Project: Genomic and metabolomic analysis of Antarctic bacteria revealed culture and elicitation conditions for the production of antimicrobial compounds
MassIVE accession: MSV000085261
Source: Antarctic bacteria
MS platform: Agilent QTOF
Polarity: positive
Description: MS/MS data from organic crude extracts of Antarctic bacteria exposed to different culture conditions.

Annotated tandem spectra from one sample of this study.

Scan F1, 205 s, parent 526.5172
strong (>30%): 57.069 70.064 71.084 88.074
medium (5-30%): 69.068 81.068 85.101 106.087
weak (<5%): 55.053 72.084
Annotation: Composition C33H68NO3+; not identified further.
Peaks:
  85.101 = C6H13+
  71.084 = C5H11+
  69.068 = C5H9+
  57.069 = C4H9+
  55.053 = C4H7+

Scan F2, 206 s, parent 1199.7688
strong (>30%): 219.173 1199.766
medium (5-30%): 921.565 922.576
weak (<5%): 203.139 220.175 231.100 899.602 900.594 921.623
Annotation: Antioxidant 1010, CC(C)(C)c1cc(CCC(=O)OCC(COC(=O)CCc2cc(C(C)(C)C)c(O)c(C(C)(C)C)c2)(COC(=O)CCc2cc(C(C)(C)C)c(O)c(C(C)(C)C)c2)COC(=O)CCc2cc(C(C)(C)C)c(O)c(C(C)(C)C)c2)cc(C(C)(C)C)c1O; C73H108O12, [M+Na]+. No standard was run. Class: Carboxylic acids and derivatives.
Peaks:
  1199.766 = C73H108NaO12+ (precursor)
  203.139 = C12H20NaO+
Ranked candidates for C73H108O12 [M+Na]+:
  Antioxidant 1010, CC(C)(C)c1cc(CCC(=O)OCC(COC(=O)CCc2cc(C(C)(C)C)c(O)c(C(C)(C)C)c2)(COC(=O)CCc2cc(C(C)(C)C)c(O)c(C(C)(C)C)c2)COC(=O)CCc2cc(C(C)(C)C)c(O)c(C(C)(C)C)c2)cc(C(C)(C)C)c1O (91%)
  not listed (9%)

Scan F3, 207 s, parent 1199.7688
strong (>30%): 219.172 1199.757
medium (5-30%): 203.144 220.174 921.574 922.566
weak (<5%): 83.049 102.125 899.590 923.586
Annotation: Antioxidant 1010, CC(C)(C)c1cc(CCC(=O)OCC(COC(=O)CCc2cc(C(C)(C)C)c(O)c(C(C)(C)C)c2)(COC(=O)CCc2cc(C(C)(C)C)c(O)c(C(C)(C)C)c2)COC(=O)CCc2cc(C(C)(C)C)c(O)c(C(C)(C)C)c2)cc(C(C)(C)C)c1O; C73H108O12, [M+Na]+. No standard was run.
Peaks:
  1199.757 = C73H108NaO12+ (precursor)
  203.144 = C14H19O+
Ranked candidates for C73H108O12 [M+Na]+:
  Antioxidant 1010, CC(C)(C)c1cc(CCC(=O)OCC(COC(=O)CCc2cc(C(C)(C)C)c(O)c(C(C)(C)C)c2)(COC(=O)CCc2cc(C(C)(C)C)c(O)c(C(C)(C)C)c2)COC(=O)CCc2cc(C(C)(C)C)c(O)c(C(C)(C)C)c2)cc(C(C)(C)C)c1O (92%)
  not listed (8%)

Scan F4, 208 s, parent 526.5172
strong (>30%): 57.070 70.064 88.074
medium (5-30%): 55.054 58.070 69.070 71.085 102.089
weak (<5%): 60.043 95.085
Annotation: Composition C33H68NO3+; not identified further.
Peaks:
  95.085 = C7H11+
  71.085 = C5H11+
  69.070 = C5H9+
  57.070 = C4H9+
  55.054 = C4H7+

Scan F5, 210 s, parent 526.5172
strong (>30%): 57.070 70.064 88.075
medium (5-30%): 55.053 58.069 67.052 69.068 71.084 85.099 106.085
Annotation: Composition C33H68NO3+; not identified further.
Peaks:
  71.084 = C5H11+
  69.068 = C5H9+
  67.052 = C5H7+
  57.070 = C4H9+
  55.053 = C4H7+

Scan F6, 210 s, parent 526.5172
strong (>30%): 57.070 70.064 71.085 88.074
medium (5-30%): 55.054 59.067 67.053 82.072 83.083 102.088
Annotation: Composition C33H68NO3+; not identified further.
Peaks:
  71.085 = C5H11+
  67.053 = C5H7+
  57.070 = C4H9+
  55.054 = C4H7+
